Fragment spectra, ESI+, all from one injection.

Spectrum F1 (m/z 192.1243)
192.1243: 999 "C9H14N5+ precursor"; 177.1133: 102; 175.0977: 215 "C9H11N4+ (loss of NH3)"; 152.1069: 92 "C7H12N4+•"; 151.0976: 485 "C7H11N4+ (loss of C2H3N)"; 150.1045: 273; 149.0820: 306 "C7H9N4+ (loss of C2H5N)"; 148.0888: 97; 136.0886: 198; 134.0730: 162; 133.0776: 109; 124.0870: 154 "C6H10N3+ (loss of C3H4N2)"; 122.0729: 117; 112.0872: 249 "C5H10N3+ (loss of C4H4N2)"; 111.0932: 160; 111.0799: 219; 110.0716: 585 "C5H8N3+ (loss of C4H6N2)"; 109.0764: 247 "C6H9N2+ (loss of C3H5N3)"; 108.0560: 92 "C5H6N3+ (loss of C4H8N2)"; 97.0775: 100; 95.0608: 101 "C5H7N2+ (loss of C4H7N3)"; 83.0609: 134 "C4H7N2+"
What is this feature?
The ion is C9H14N5+. tR 360 s.

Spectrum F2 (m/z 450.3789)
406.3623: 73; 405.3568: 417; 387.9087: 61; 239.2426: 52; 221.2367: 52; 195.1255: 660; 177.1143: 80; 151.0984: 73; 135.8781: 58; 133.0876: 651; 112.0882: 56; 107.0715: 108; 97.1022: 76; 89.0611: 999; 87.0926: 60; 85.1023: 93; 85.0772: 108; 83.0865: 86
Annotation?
No annotation. tR 360 s.

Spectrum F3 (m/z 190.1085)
190.1086: 325 "C9H12N5+ precursor"; 175.0978: 60; 173.0820: 97 "C9H9N4+ (loss of NH3)"; 163.0978: 94 "C8H11N4+ (loss of HCN)"; 151.0975: 94 "C7H11N4+ (loss of C2HN)"; 150.1025: 88 "C8H12N3+ (loss of CN2)"; 150.0889: 136; 149.0820: 999 "C7H9N4+ (loss of C2H3N)"; 149.0232: 55; 148.0866: 246 "C8H10N3+ (loss of CH2N2)"; 134.0713: 49 "C7H8N3+ (loss of C2H4N2)"; 124.0871: 106 "C6H10N3+ (loss of C3H2N2)"; 122.0714: 109 "C6H8N3+ (loss of C3H4N2)"; 112.0873: 56 "C5H10N3+ (loss of C4H2N2)"; 111.0795: 105; 110.0716: 185 "C5H8N3+ (loss of C4H4N2)"; 109.0763: 110 "C6H9N2+ (loss of C3H3N3)"; 108.0560: 126 "C5H6N3+ (loss of C4H6N2)"; 107.0607: 152 "C6H7N2+ (loss of C3H5N3)"; 95.0607: 45 "C5H7N2+ (loss of C4H5N3)"; 81.0453: 45 "C4H5N2+"; 80.0500: 107 "C5H6N+"
Identity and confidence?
The ion is C9H12N5+. tR 372 s.

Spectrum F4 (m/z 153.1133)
153.1132: 603 "C7H13N4+ precursor"; 138.1024: 41; 137.1070: 52; 136.0868: 302 "C7H10N3+ (loss of NH3)"; 114.1029: 66 "C5H12N3+ (loss of C2HN)"; 113.9638: 45; 113.0907: 47; 112.0872: 999 "C5H10N3+ (loss of C2H3N)"; 111.0920: 403 "C6H11N2+ (loss of CH2N2)"; 111.0795: 407; 110.0716: 292 "C5H8N3+ (loss of C2H5N)"; 109.0763: 117 "C6H9N2+ (loss of CH4N2)"; 97.0764: 79 "C5H9N2+ (loss of C2H4N2)"; 95.0608: 203 "C5H7N2+ (loss of C2H6N2)"; 89.0024: 50; 85.0765: 125 "C4H9N2+ (loss of C3H4N2)"; 83.0609: 52 "C4H7N2+ (loss of C3H6N2)"
Annotation?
The ion is C7H13N4+. tR 373 s.

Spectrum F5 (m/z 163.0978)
163.0976: 999 "C8H11N4+ precursor"; 148.0865: 85; 146.0711: 62 "C8H8N3+ (loss of NH3)"; 140.0817: 118; 136.0868: 341 "C7H10N3+ (loss of HCN)"; 124.0876: 140 "C6H10N3+ (loss of C2HN)"; 123.0790: 372 "C6H9N3+•"; 123.0666: 89 "C5H7N4+ (loss of C3H4)"; 122.0714: 970 "C6H8N3+ (loss of C2H3N)"; 121.0761: 99 "C7H9N2+ (loss of CH2N2)"; 121.0635: 84; 120.0558: 56 "C6H6N3+ (loss of C2H5N)"; 113.9639: 85; 110.0715: 54 "C5H8N3+ (loss of C3H3N)"; 107.0607: 59 "C6H7N2+ (loss of C2H4N2)"; 105.0338: 67; 98.0717: 60 "C4H8N3+ (loss of C4H3N)"; 97.0764: 124 "C5H9N2+ (loss of C3H2N2)"; 95.0607: 140 "C5H7N2+ (loss of C3H4N2)"; 83.0609: 159 "C4H7N2+ (loss of C4H4N2)"; 82.0530: 323; 81.0452: 370 "C4H5N2+ (loss of C4H6N2)"
What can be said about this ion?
The ion is C8H11N4+. tR 374 s.

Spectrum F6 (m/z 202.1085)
202.1085: 300 "C10H12N5+ precursor"; 179.0927: 113; 175.0975: 54 "C9H11N4+ (loss of HCN)"; 163.0976: 62 "C8H11N4+ (loss of C2HN)"; 162.0870: 90; 161.0820: 999 "C8H9N4+ (loss of C2H3N)"; 136.0868: 56 "C7H10N3+ (loss of C3H2N2)"; 135.0663: 61 "C6H7N4+ (loss of C4H5N)"; 134.0712: 69 "C7H8N3+ (loss of C3H4N2)"; 122.0714: 62 "C6H8N3+ (loss of C4H4N2)"; 121.0643: 53; 120.0558: 162 "C6H6N3+ (loss of C4H6N2)"; 95.0607: 41 "C5H7N2+"; 93.0453: 52 "C5H5N2+"; 79.0296: 41 "C4H3N2+"
Best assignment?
The ion is C10H12N5+. tR 375 s.

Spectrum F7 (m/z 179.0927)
179.0927: 219 "C8H11N4O+ precursor"; 162.1026: 66; 161.0820: 61 "C8H9N4+ (loss of H2O)"; 155.9744: 47; 139.9878: 51; 139.0977: 104; 139.0613: 101 "C5H7N4O+ (loss of C3H4)"; 138.1022: 144; 138.0864: 72; 138.0660: 47 "C6H8N3O+ (loss of C2H3N)"; 137.0821: 999 "C6H9N4+ (loss of C2H2O)"; 136.0869: 164 "C7H10N3+ (loss of HNCO)"; 122.0714: 77 "C6H8N3+ (loss of C2H3NO)"; 120.0558: 78 "C6H6N3+ (loss of C2H5NO)"; 116.9721: 107; 112.0872: 102 "C5H10N3+ (loss of C3HNO)"; 111.9685: 70; 111.0918: 60 "C6H11N2+ (loss of C2N2O)"; 110.0716: 151 "C5H8N3+ (loss of C3H3NO)"; 97.0764: 100 "C5H9N2+ (loss of C3H2N2O)"; 96.0559: 72 "C4H6N3+ (loss of C4H5NO)"; 95.0608: 218 "C5H7N2+ (loss of C3H4N2O)"
What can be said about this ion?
The ion is C8H11N4O+. tR 391 s.

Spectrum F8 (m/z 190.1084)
190.1085: 356 "C9H12N5+ precursor"; 175.0977: 59; 173.0821: 119 "C9H9N4+ (loss of NH3)"; 167.0064: 77; 163.0976: 81 "C8H11N4+ (loss of HCN)"; 151.0973: 97 "C7H11N4+ (loss of C2HN)"; 150.1024: 93 "C8H12N3+ (loss of CN2)"; 150.0888: 126; 149.0820: 999 "C7H9N4+ (loss of C2H3N)"; 148.0867: 226 "C8H10N3+ (loss of CH2N2)"; 136.0867: 50 "C7H10N3+ (loss of C2H2N2)"; 124.0870: 116 "C6H10N3+ (loss of C3H2N2)"; 122.0715: 100 "C6H8N3+ (loss of C3H4N2)"; 112.0874: 47 "C5H10N3+ (loss of C4H2N2)"; 111.0795: 95; 110.0716: 174 "C5H8N3+ (loss of C4H4N2)"; 109.0764: 98 "C6H9N2+ (loss of C3H3N3)"; 108.0560: 129 "C5H6N3+ (loss of C4H6N2)"; 107.0607: 163 "C6H7N2+ (loss of C3H5N3)"; 95.0607: 48 "C5H7N2+ (loss of C4H5N3)"; 81.0452: 48 "C4H5N2+"; 80.0500: 105 "C5H6N+"
Best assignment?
The ion is C9H12N5+. tR 396 s.

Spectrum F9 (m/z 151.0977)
151.0976: 883 "C7H11N4+ precursor"; 136.0869: 127; 135.0918: 59; 134.0712: 125 "C7H8N3+ (loss of NH3)"; 124.0870: 177 "C6H10N3+ (loss of HCN)"; 122.0714: 64 "C6H8N3+ (loss of CH3N)"; 112.0875: 341 "C5H10N3+ (loss of C2HN)"; 111.0912: 187 "C6H11N2+ (loss of CN2)"; 111.0794: 999; 111.0557: 44; 110.0716: 662 "C5H8N3+ (loss of C2H3N)"; 109.0764: 176 "C6H9N2+ (loss of CH2N2)"; 97.0764: 84 "C5H9N2+ (loss of C2H2N2)"; 97.0100: 45; 95.0608: 96 "C5H7N2+ (loss of C2H4N2)"; 93.0452: 41 "C5H5N2+ (loss of C2H6N2)"; 88.0047: 77; 87.0045: 50; 85.0765: 64 "C4H9N2+ (loss of C3H2N2)"; 84.0561: 50 "C3H6N3+ (loss of C4H5N)"; 83.0609: 108 "C4H7N2+ (loss of C3H4N2)"; 82.0657: 41 "C5H8N+ (loss of C2H3N3)"
What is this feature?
The ion is C7H11N4+. Possibly formed in the source. tR 404 s.

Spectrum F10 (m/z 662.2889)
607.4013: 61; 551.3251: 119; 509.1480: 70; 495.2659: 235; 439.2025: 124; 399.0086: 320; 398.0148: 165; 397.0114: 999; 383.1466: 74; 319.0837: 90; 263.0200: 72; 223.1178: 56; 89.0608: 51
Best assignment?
No annotation. tR 427 s.

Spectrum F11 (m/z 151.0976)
151.0976: 902 "C7H11N4+ precursor"; 136.0868: 109; 135.0918: 52; 134.0712: 124 "C7H8N3+ (loss of NH3)"; 124.0869: 197 "C6H10N3+ (loss of HCN)"; 122.0714: 70 "C6H8N3+ (loss of CH3N)"; 112.0875: 352 "C5H10N3+ (loss of C2HN)"; 111.0911: 193 "C6H11N2+ (loss of CN2)"; 111.0794: 999; 110.0715: 659 "C5H8N3+ (loss of C2H3N)"; 109.0763: 178 "C6H9N2+ (loss of CH2N2)"; 97.0764: 82 "C5H9N2+ (loss of C2H2N2)"; 97.0098: 65; 95.0607: 92 "C5H7N2+ (loss of C2H4N2)"; 88.0047: 124; 87.0046: 42; 85.0765: 52 "C4H9N2+ (loss of C3H2N2)"; 84.0560: 48 "C3H6N3+ (loss of C4H5N)"; 83.0609: 98 "C4H7N2+ (loss of C3H4N2)"
What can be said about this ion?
The ion is C7H11N4+. Possibly formed in the source. tR 433 s.

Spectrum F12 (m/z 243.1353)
243.1362: 452 "C12H15N6+ precursor"; 226.1799: 455; 220.1191: 560; 203.1137: 140; 202.1086: 999 "C10H12N5+ (loss of C2H3N)"; 201.1160: 94; 181.1610: 73; 180.1771: 125; 179.0925: 225; 175.1002: 94; 163.0999: 79; 162.0893: 74; 161.0820: 831 "C8H9N4+ (loss of C4H6N2)"; 149.0840: 87; 136.0883: 82 "C7H10N3+"; 135.0682: 73; 134.0728: 96; 122.0729: 82; 120.0561: 100 "C6H6N3+"; 110.0719: 109 "C5H8N3+"; 107.9682: 79; 95.0618: 82
What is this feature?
The ion is C12H15N6+. This ion alone may not settle the call. tR 436 s.

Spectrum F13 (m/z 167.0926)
167.0924: 141 "C7H11N4O+ precursor"; 126.0856: 61; 125.0823: 999 "C5H9N4+ (loss of C2H2O)"; 124.0871: 121 "C6H10N3+ (loss of HNCO)"
Best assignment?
The ion is C7H11N4O+. tR 442 s.

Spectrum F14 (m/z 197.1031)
197.1059: 231 "C8H13N4O2+ precursor"; 179.1311: 166; 179.0929: 647 "C8H11N4O+ (loss of H2O)"; 171.0681: 141; 158.0589: 281; 155.0946: 388; 153.1154: 148; 151.0977: 882 "C7H11N4+ (loss of CH2O2)"; 151.0411: 153; 138.1025: 372 "C7H12N3+ (loss of CHNO2)"; 137.0819: 441 "C6H9N4+ (loss of C2H4O2)"; 117.0337: 234; 113.0826: 278 "C4H9N4+ (loss of C4H4O2)"; 112.0873: 681 "C5H10N3+ (loss of C3H3NO2)"; 111.0920: 424 "C6H11N2+ (loss of C2H2N2O2)"; 110.0716: 999 "C5H8N3+ (loss of C3H5NO2)"; 109.0774: 157; 100.0770: 220; 97.0765: 304 "C5H9N2+"; 91.0547: 317; 85.0765: 366 "C4H9N2+"; 83.0617: 202
What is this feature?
C8H13N4O2+; most likely C8H12N4O2 as [M+H]+. No structure assigned. tR 452 s.
Ranked candidates for C8H12N4O2 [M+H]+: 2-acetamido-3-(1H-imidazol-5-yl)propanamide, CC(=O)NC(Cc1cnc[nH]1)C(N)=O 9% | N-acetyl-2-amino-3-(1H-imidazol-5-yl)propanamide, CC(=O)NC(=O)C(N)Cc1cnc[nH]1 6% | CC(=N)NC(Cc1cnc[nH]1)C(=O)O (in silico) 3% | other 82%

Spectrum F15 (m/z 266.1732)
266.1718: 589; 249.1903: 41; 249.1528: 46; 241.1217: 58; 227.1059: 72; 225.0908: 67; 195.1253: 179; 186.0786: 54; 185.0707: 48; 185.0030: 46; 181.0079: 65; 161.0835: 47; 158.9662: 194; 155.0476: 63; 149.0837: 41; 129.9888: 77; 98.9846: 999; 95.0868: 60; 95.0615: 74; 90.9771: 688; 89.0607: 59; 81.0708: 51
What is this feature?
Not annotated. tR 454 s.

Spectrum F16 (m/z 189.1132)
189.1134: 999 "C10H13N4+ precursor"; 149.0913: 52; 148.0868: 632 "C8H10N3+ (loss of C2H3N)"; 121.9734: 28; 108.0639: 39; 107.0607: 555 "C6H7N2+ (loss of C4H6N2)"
Which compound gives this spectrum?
The ion is C10H13N4+. tR 466 s.

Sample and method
Source given for the study: drinking fountain
MS platform: Q Exactive
Preparation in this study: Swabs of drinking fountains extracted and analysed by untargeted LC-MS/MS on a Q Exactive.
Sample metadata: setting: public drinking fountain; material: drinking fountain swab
Dataset: Wide MS Course Human Habitat Group 5
